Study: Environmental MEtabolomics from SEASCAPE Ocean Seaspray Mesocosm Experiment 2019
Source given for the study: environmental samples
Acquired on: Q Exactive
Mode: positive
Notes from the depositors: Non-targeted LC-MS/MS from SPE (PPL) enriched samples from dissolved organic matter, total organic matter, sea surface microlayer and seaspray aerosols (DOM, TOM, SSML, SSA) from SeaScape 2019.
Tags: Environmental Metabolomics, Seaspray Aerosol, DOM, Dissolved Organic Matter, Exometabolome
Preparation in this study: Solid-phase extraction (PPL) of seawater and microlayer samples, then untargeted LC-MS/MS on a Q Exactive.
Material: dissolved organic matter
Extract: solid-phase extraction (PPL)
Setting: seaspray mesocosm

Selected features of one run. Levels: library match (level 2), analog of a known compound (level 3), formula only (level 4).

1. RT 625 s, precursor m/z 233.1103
83.0852 Th, 19
151.0322 Th, 592 C7H7N2S+ (C6H10 lost)
218.1088 Th, 12
233.1109 Th, 999 C13H17N2S+ precursor
Interpretation: Ion C13H17N2S+, likely [M+H]+ of C13H16N2S; structure open. Estimated probability 0.96.
Candidates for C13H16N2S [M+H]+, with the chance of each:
N-Cyclohexyl-1,3-benzothiazol-2-amine, c1ccc2sc(NC3CCCCC3)nc2c1 (0.33)
not listed (0.67)

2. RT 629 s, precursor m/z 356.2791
58.0649 Th, 593 C3H8N+
59.0682 Th, 20
81.0696 Th, 132 C6H9+
84.0805 Th, 102 C5H10N+
95.0850 Th, 28
123.1166 Th, 698 C9H15+
124.1199 Th, 50
139.1115 Th, 28
140.1433 Th, 315 C9H18N+
151.0387 Th, 18
157.0652 Th, 17
173.0602 Th, 17
189.0909 Th, 26
205.0855 Th, 37
217.1432 Th, 134 C11H21O4+
233.0808 Th, 121
254.2112 Th, 69 C15H28NO2+
279.1021 Th, 18
281.1169 Th, 18
296.1054 Th, 17
311.1275 Th, 173
356.2801 Th, 999 C20H38NO4+ precursor
Interpretation: Ion C20H38NO4+, likely [M+H]+ of C20H37NO4; structure open. Estimated probability 0.95.
Candidates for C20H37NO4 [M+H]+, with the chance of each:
COC(=O)CCCCCCCCC(=O)OC1CC(C)(C)NC(C)(C)C1 (in silico) (0.18)
CC1(C)CC(OC(=O)CCCCCCCCCC(=O)O)CC(C)(C)N1 (in silico) (0.03)
not listed (0.79)

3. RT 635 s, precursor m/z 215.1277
69.0696 Th, 307 C5H9+
83.0488 Th, 103 C5H7O+
101.0594 Th, 593 C5H9O2+
111.0438 Th, 293 C6H7O2+
129.0544 Th, 999 C6H9O3+ (C5H10O lost)
131.0857 Th, 33
143.0859 Th, 28
145.0646 Th, 30
145.1004 Th, 37
147.0651 Th, 458 C6H11O4+ (C5H8 lost)
155.0854 Th, 27
159.0801 Th, 45
159.1168 Th, 42
169.1015 Th, 48
173.0961 Th, 60
175.0154 Th, 87
187.0156 Th, 84
187.0753 Th, 43
187.1116 Th, 104
197.0955 Th, 48
197.1210 Th, 34
215.1279 Th, 805 C11H19O4+ precursor
Interpretation: Ion C11H19O4+, likely [M+H]+ of C11H18O4; structure open. Estimated probability 0.85.
Candidates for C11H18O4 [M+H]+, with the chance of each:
3,3-dimethyl-1,5-dioxacycloundecane-6,11-dione, CC1(C)COC(=O)CCCCC(=O)OC1 (0.09)
1,7-dioxacyclotridecane-8,13-dione, O=C1CCCCC(=O)OCCCCCO1 (0.09)
not listed (0.82)

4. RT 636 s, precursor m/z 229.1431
69.0696 Th, 207 C5H9+
73.0647 Th, 25
83.0489 Th, 66 C5H7O+
97.0646 Th, 69 C6H9O+
101.0594 Th, 39
111.0438 Th, 339 C6H7O2+
115.0751 Th, 396 C6H11O2+
129.0545 Th, 999 C6H9O3+
143.0702 Th, 248 C7H11O3+ (C5H10O lost)
147.0650 Th, 56 C6H11O4+ (C6H10 lost)
159.0798 Th, 29
161.0807 Th, 245 C7H13O4+ (C5H8 lost)
169.1010 Th, 32
173.0709 Th, 52
173.0954 Th, 32
183.0798 Th, 25
183.1169 Th, 51
187.1124 Th, 45
201.0909 Th, 46
201.1272 Th, 48
211.1116 Th, 37
229.1427 Th, 377 C12H21O4+ precursor
Interpretation: The ion is C12H21O4+. Estimated probability 0.99.
Candidates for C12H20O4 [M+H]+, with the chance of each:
1,7-dioxacyclotetradecane-8,14-dione, O=C1CCCCCC(=O)OCCCCCO1 (0.08)
C=CCCCOC(=O)CCCCCC(=O)O (in silico) (0.04)
not listed (0.88)

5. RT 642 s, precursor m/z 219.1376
131.0855 Th, 23
135.0802 Th, 30
149.0598 Th, 26
149.0960 Th, 46 C10H13O+ (C4H6O lost)
159.0806 Th, 33
159.1166 Th, 57 C12H15+ (C2H4O2 lost)
163.0753 Th, 154 C10H11O2+ (C4H8 lost)
164.0831 Th, 240 C10H12O2+•
173.0959 Th, 22
173.1323 Th, 26
177.0909 Th, 999 C11H13O2+ (C3H6 lost)
191.1065 Th, 100 C12H15O2+ (C2H4 lost)
201.0905 Th, 22
201.1273 Th, 24
219.1382 Th, 549 C14H19O2+ precursor
Interpretation: The ion is C14H19O2+. Estimated probability 0.99.
Candidates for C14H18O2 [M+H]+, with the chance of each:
2,2,7,7-tetramethyl-3,6-dihydrofuro[3,2-g][1]benzofuran, CC1(C)Cc2ccc3c(c2O1)OC(C)(C)C3 (0.12)
3,8-dimethyl-2,3,4,7,8,9-hexahydropyrano[2,3-g]chromene, CC1COc2cc3c(cc2C1)OCC(C)C3 (0.05)
2,2-dimethyl-7-(2-methylprop-2-enoxy)-3H-1-benzofuran, C=C(C)COc1cccc2c1OC(C)(C)C2 (0.04)
not listed (0.79)

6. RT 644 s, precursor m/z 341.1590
89.0590 Th, 20
133.0274 Th, 23
149.0232 Th, 385 C8H5O3+
167.0338 Th, 41 C8H7O4+
193.0494 Th, 999 C10H9O4+
253.1066 Th, 521 C13H17O5+ (C4H8O2 lost)
255.0858 Th, 205 C12H15O6+ (C5H10O lost)
279.1224 Th, 655 C15H19O5+ (C2H6O2 lost)
281.1519 Th, 21
295.1723 Th, 34
313.1781 Th, 21
323.1598 Th, 21
Interpretation: Ion C17H25O7+, likely [M+H]+ of C17H24O7; structure open. Estimated probability 0.95.

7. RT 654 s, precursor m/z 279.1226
105.0696 Th, 11
149.0233 Th, 131 C8H5O3+
193.0155 Th, 25
193.0495 Th, 529 C10H9O4+ (C5H10O lost)
233.1320 Th, 15
234.1355 Th, 14
253.1070 Th, 105 C13H17O5+ (C2H2 lost)
279.1221 Th, 999 C15H19O5+ precursor
Interpretation: The ion is C15H19O5+. Estimated probability 0.99.
Candidates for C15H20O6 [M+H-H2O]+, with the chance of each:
CC(C)(CO)COC(=O)c1ccc(C(=O)OCCO)cc1 (0.16)
not listed (0.84)

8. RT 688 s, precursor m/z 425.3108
57.0334 Th, 77 C3H5O+
59.0489 Th, 999 C3H7O+
60.0524 Th, 40
99.0801 Th, 36 C6H11O+
115.0750 Th, 57 C6H11O2+
117.0908 Th, 374 C6H13O2+
193.0497 Th, 48
Interpretation: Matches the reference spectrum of PPG (7). Formula C21H44O8, ion [M+H]+, structure CC(O)COC(C)COC(C)COC(C)COC(C)COC(C)COC(C)CO.

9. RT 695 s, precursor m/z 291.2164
57.0333 Th, 999 C3H5O+
59.0489 Th, 497 C3H7O+
69.0696 Th, 58 C5H9+
81.0697 Th, 196 C6H9+
97.0645 Th, 156 C6H9O+
99.0802 Th, 255 C6H11O+
115.0751 Th, 463 C6H11O2+
117.0909 Th, 91 C6H13O2+
157.1222 Th, 207 C9H17O2+
159.1165 Th, 59 C12H15+
185.1324 Th, 56
189.0905 Th, 73
203.1070 Th, 61
203.1431 Th, 62 C14H19O+ (CH12O4 lost)
205.1220 Th, 406
217.1213 Th, 81
227.1426 Th, 67
231.1005 Th, 84
231.1383 Th, 108
245.1531 Th, 150
273.1492 Th, 117
273.1868 Th, 71
Interpretation: Ion C15H31O5+, likely [M+H]+ of C15H30O5; structure open. Estimated probability 0.91.
Candidates, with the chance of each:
C=CCOCC(C)OCC(C)OCC(C)OCC(C)O as [M+H]+ (0.24)
2-[2-[2-(2-prop-2-enoxypropoxy)propoxy]propoxy]propan-1-ol, C=CCOC(C)COC(C)COC(C)COC(C)CO as [M+H]+ (0.08)
PPG (5), CC(O)COC(C)COC(C)COC(C)COC(C)CO as [M+H-H2O]+ (0.04)
not listed (0.64)

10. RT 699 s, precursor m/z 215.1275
55.0540 Th, 26
69.0697 Th, 326 C5H9+
83.0489 Th, 95 C5H7O+
101.0595 Th, 631 C5H9O2+
111.0439 Th, 323 C6H7O2+
129.0545 Th, 999 C6H9O3+ (C5H10O lost)
147.0651 Th, 441 C6H11O4+ (C5H8 lost)
151.1115 Th, 20
159.1169 Th, 72
169.1224 Th, 26
171.0810 Th, 21
179.1066 Th, 31
187.1116 Th, 64
197.1174 Th, 27
215.1285 Th, 865 C11H19O4+ precursor
Interpretation: Ion C11H19O4+, likely [M+H]+ of C11H18O4; structure open. Estimated probability 0.87.
Candidates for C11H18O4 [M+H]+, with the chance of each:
3,3-dimethyl-1,5-dioxacycloundecane-6,11-dione, CC1(C)COC(=O)CCCCC(=O)OC1 (0.09)
1,7-dioxacyclotridecane-8,13-dione, O=C1CCCCC(=O)OCCCCCO1 (0.09)
not listed (0.82)

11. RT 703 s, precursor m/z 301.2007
69.0697 Th, 267 C5H9+
83.0489 Th, 55 C5H7O+
101.0595 Th, 354 C5H9O2+
111.0439 Th, 326 C6H7O2+
129.0546 Th, 999 C6H9O3+
130.0580 Th, 46
133.1012 Th, 25
147.0652 Th, 639 C6H11O4+
148.0685 Th, 28
151.1118 Th, 32
179.1067 Th, 75
197.1172 Th, 109 C11H17O3+
215.1277 Th, 78 C11H19O4+ (C5H10O lost)
301.2012 Th, 611 C16H29O5+ precursor
Interpretation: The ion is C16H29O5+. Estimated probability 0.98.

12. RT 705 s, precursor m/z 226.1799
69.0697 Th, 72
81.0697 Th, 236 C6H9+
83.0853 Th, 257 C6H11+
93.0697 Th, 87 C7H9+
95.0853 Th, 248 C7H11+
97.0646 Th, 79 C6H9O+
97.1009 Th, 226 C7H13+
100.0754 Th, 83 C5H10NO+
107.0854 Th, 204 C8H11+
111.0802 Th, 104 C7H11O+
114.0912 Th, 106 C6H12NO+
121.1011 Th, 207 C9H13+
124.1119 Th, 104 C8H14N+
125.0959 Th, 71 C8H13O+
138.1277 Th, 83 C9H16N+ (C4H8O2 lost)
163.1481 Th, 598 C12H19+ (CH5NO2 lost)
173.1323 Th, 142 C13H17+ (2 H2O + NH3 lost)
180.1746 Th, 999 C12H22N+ (CH2O2 lost)
181.1586 Th, 233 C12H21O+ (CH3NO lost)
198.1852 Th, 199
208.1695 Th, 197 C13H22NO+ (H2O lost)
226.1801 Th, 896 C13H24NO2+ precursor
Interpretation: Level 3: related to the [M+H-H2O]+ ion of Brassylic acid, O=C(O)CCCCCCCCCCCC(=O)O, with +HN -O (-0.9840 Da). That gives C13H24NO2+. The formula is firmer than the structure.

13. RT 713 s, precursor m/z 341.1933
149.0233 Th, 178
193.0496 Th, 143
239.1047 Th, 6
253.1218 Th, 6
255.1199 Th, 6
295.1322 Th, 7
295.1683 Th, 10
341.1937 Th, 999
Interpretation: Unassigned.

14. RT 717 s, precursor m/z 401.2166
55.0540 Th, 49 C4H7+
83.0489 Th, 33
101.0595 Th, 315 C5H9O2+
111.0438 Th, 280 C6H7O2+
129.0545 Th, 999 C6H9O3+
147.0651 Th, 796 C6H11O4+
183.1015 Th, 300 C10H15O3+
201.1120 Th, 616 C10H17O4+
255.1587 Th, 32
Interpretation: The ion is C20H33O8+. Estimated probability 1.00.

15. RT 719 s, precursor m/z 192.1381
100.0755 Th, 50 C5H10NO+ (C7H8 lost)
119.0490 Th, 855 C8H7O+ (C4H11N lost)
192.1382 Th, 999 C12H18NO+ precursor
Interpretation: The ion is C12H18NO+. Estimated probability 1.00.

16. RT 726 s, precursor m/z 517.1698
149.0232 Th, 999 C8H5O3+
175.0390 Th, 92 C10H7O3+
191.0704 Th, 65 C11H11O3+
193.0493 Th, 629 C10H9O4+
219.0654 Th, 56 C12H11O4+
237.0750 Th, 51 C12H13O5+
250.0747 Th, 220
263.0905 Th, 48 C14H15O5+
341.0648 Th, 480 C18H13O7+
359.0760 Th, 282 C18H15O8+
385.0909 Th, 583 C20H17O8+
429.1174 Th, 272 C22H21O9+ (C4H8O2 lost)
458.0811 Th, 52
473.1434 Th, 60 C24H25O10+ (C2H4O lost)
473.3531 Th, 61
Interpretation: The ion is C26H29O11+. Estimated probability 0.95.

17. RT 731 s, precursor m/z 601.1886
63.0144 Th, 12
68.9872 Th, 13
83.0861 Th, 21 C6H11+
111.8578 Th, 19
121.8630 Th, 15
131.0851 Th, 14 C10H11+
156.1792 Th, 15
161.0967 Th, 22 C11H13O+
197.2290 Th, 22
215.1273 Th, 181 C11H19O4+
248.8194 Th, 13
277.0686 Th, 57 C12H14NaO6+
304.3004 Th, 14
347.1090 Th, 64 C16H20NaO7+
396.0628 Th, 12
417.2019 Th, 14 C25H30NaO4+
513.1345 Th, 88 C24H26NaO11+ (C4H8O2 lost)
514.1428 Th, 14
601.1879 Th, 999 C28H34NaO13+ precursor
Interpretation: Ion C28H34NaO13+, likely [M+Na]+ of C28H34O13; structure open. Estimated probability 0.91.
Candidates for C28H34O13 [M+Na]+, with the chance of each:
O=C(OCCOCCO)c1ccccc1C(=O)OCCOCCOC(=O)c1ccccc1C(=O)OCCOCCO (0.18)
O=C(OCCOCCO)c1ccc(C(=O)OCCOCCOC(=O)c2ccc(C(=O)OCCOCCO)cc2)cc1 (in silico) (0.12)
not listed (0.70)

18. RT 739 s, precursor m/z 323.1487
59.0489 Th, 22
137.0955 Th, 37
149.0231 Th, 999 C8H5O3+
163.0387 Th, 605 C9H7O3+
189.0543 Th, 448 C11H9O3+
193.0496 Th, 37
207.0648 Th, 500 C11H11O4+
224.1178 Th, 28
283.0806 Th, 102
323.1471 Th, 185 C17H23O6+ precursor
Interpretation: The ion is C17H23O6+. Estimated probability 0.93.

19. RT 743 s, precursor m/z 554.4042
95.0853 Th, 153 C7H11+
147.1168 Th, 94 C11H15+
156.1019 Th, 690 C8H14NO2+
238.1801 Th, 406 C14H24NO2+
240.1593 Th, 99 C13H22NO3+
266.2115 Th, 128 C16H28NO2+
284.2218 Th, 176 C16H30NO3+
294.2063 Th, 326 C17H28NO3+
312.2169 Th, 999 C17H30NO4+
313.2203 Th, 162
444.3470 Th, 406 C28H46NO3+
445.3495 Th, 102
462.3576 Th, 437 C28H48NO4+ (C3H8O3 lost)
463.3607 Th, 139
480.3681 Th, 204 C28H50NO5+ (C3H6O2 lost)
500.3729 Th, 277 C31H50NO4+ (3 H2O lost)
501.3764 Th, 95
518.3836 Th, 732 C31H52NO5+ (2 H2O lost)
519.3876 Th, 228
536.3942 Th, 536 C31H54NO6+ (H2O lost)
537.3973 Th, 166
554.4044 Th, 410 C31H56NO7+ precursor
Interpretation: The ion is C31H56NO7+. Estimated probability 0.91.

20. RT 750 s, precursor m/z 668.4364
88.0390 Th, 999 C3H6NO2+
95.0854 Th, 182 C7H11+
107.0855 Th, 281 C8H11+
109.1007 Th, 196 C8H13+
111.0804 Th, 294 C7H11O+
119.0853 Th, 223 C9H11+
121.1010 Th, 451 C9H13+
133.1011 Th, 240 C10H13+
135.0804 Th, 192 C9H11O+
135.1171 Th, 234 C10H15+
137.0959 Th, 271 C9H13O+
151.1118 Th, 206 C10H15O+
153.0914 Th, 204 C9H13O2+
155.1064 Th, 421 C9H15O2+
161.0960 Th, 168 C11H13O+
167.1064 Th, 249 C10H15O2+
175.1481 Th, 261 C13H19+
211.1331 Th, 206 C12H19O3+
280.1904 Th, 407 C16H26NO3+
298.2012 Th, 973 C16H28NO4+
376.2839 Th, 233 C23H38NO3+
668.4310 Th, 486 C36H62NO10+ precursor
Interpretation: Best ion formula, uncertain: C36H62NO10+. Estimated probability 0.85.

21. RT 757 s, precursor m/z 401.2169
55.0540 Th, 30
83.0489 Th, 52 C5H7O+
101.0594 Th, 198 C5H9O2+
111.0438 Th, 239 C6H7O2+
129.0544 Th, 642 C6H9O3+
137.0960 Th, 37
147.0650 Th, 304 C6H11O4+
165.0908 Th, 26
183.1014 Th, 126 C10H15O3+
201.1120 Th, 999 C10H17O4+
255.1586 Th, 60 C14H23O4+
273.1693 Th, 65 C14H25O5+
401.2189 Th, 48 C20H33O8+ precursor
Interpretation: The ion is C20H33O8+. Estimated probability 1.00.

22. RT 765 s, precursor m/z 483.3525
57.0330 Th, 42 C3H5O+
59.0489 Th, 999 C3H7O+
60.0520 Th, 33
97.0640 Th, 32
99.0796 Th, 40 C6H11O+
115.0751 Th, 66 C6H11O2+
117.0908 Th, 415 C6H13O2+
123.1157 Th, 34
125.0951 Th, 27
175.1317 Th, 29 C9H19O3+
229.1431 Th, 387
Interpretation: [M+H]+ of C24H50O9. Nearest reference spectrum PPG (8), CC(O)COC(C)COC(C)COC(C)COC(C)COC(C)COC(C)COC(C)CO; the fit is partial, so an isomer is as likely.

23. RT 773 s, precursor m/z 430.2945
76.0388 Th, 191 C2H6NO2+
107.0853 Th, 136 C8H11+
158.0812 Th, 317 C7H12NO3+ (*C(C)CCC(=O)NCC(=O)O)
159.1169 Th, 176 C12H15+
175.1474 Th, 98
185.1322 Th, 120 C14H17+
199.1482 Th, 293 C15H19+
209.1319 Th, 283 C16H17+
211.1479 Th, 125 C16H19+
213.1635 Th, 366 C16H21+
225.1632 Th, 121 C17H21+
227.1430 Th, 376 C16H19O+
227.1783 Th, 220 C17H23+
229.1584 Th, 116 C16H21O+
237.1626 Th, 90 C18H21+
241.1593 Th, 93
241.1945 Th, 121 C18H25+
295.2404 Th, 100
319.2413 Th, 670 C24H31+
337.2526 Th, 999 C24H33O+ (C2H7NO3 lost)
355.2633 Th, 92
412.2850 Th, 548 C26H38NO3+ (H2O lost)
Interpretation: glycocholic acid, C26H43NO6, [M+H-2H2O]+, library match (level 2). SMILES CC(CCC(=O)NCC(=O)O)C1CCC2C3C(O)CC4CC(O)CCC4(C)C3CC(O)C12C

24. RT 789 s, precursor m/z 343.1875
55.0540 Th, 149 C4H7+
57.0696 Th, 385 C4H9+
69.0697 Th, 49 C5H9+
83.0489 Th, 37
83.0853 Th, 317 C6H11+
89.0595 Th, 83 C4H9O2+
98.9839 Th, 999 H4O4P+
101.0594 Th, 171 C5H9O2+
101.0958 Th, 315 C6H13O+
111.0438 Th, 97 C6H7O2+
116.9945 Th, 72
124.9996 Th, 304 C2H6O4P+
129.0545 Th, 323 C6H9O3+
142.1227 Th, 30
143.0103 Th, 870 C2H8O5P+
147.0651 Th, 122 C6H11O4+
169.0259 Th, 30
177.1273 Th, 46 C12H17O+
187.0368 Th, 74 C4H12O6P+
199.0730 Th, 150 C6H16O5P+
215.1275 Th, 174 C11H19O4+
243.0989 Th, 115 C8H20O6P+
Interpretation: Ion C14H32O7P+, likely [M+H]+ of C14H31O7P; structure open. Class: Organic phosphoric acids and derivatives. Estimated probability 0.95.
Candidates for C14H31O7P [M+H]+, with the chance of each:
bis(2-butoxyethyl) 2-hydroxyethyl phosphate, CCCCOCCOP(=O)(OCCO)OCCOCCCC (0.30)
CCCCOCCOCCOP(=O)(O)OCCOCCCC (in silico) (0.11)
not listed (0.59)

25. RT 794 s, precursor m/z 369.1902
59.0489 Th, 217 C3H7O+
69.0695 Th, 29
117.0544 Th, 201 C5H9O3+
117.0907 Th, 23
121.1012 Th, 21
149.0232 Th, 677 C8H5O3+
163.0389 Th, 427 C9H7O3+
167.0338 Th, 261 C8H7O4+
185.0446 Th, 22
189.0547 Th, 89 C11H9O3+
193.0495 Th, 232 C10H9O4+
207.0652 Th, 210 C11H11O4+
235.0956 Th, 44 C13H15O4+
253.1069 Th, 999 C13H17O5+
277.2163 Th, 29
279.1222 Th, 199 C15H19O5+ (C4H10O2 lost)
283.0814 Th, 94 C13H15O7+ (C6H14 lost)
293.1383 Th, 474 C16H21O5+ (C3H8O2 lost)
295.2276 Th, 24
307.1172 Th, 25
Interpretation: Ion C19H29O7+, likely [M+H]+ of C19H28O7; structure open. Estimated probability 0.77.
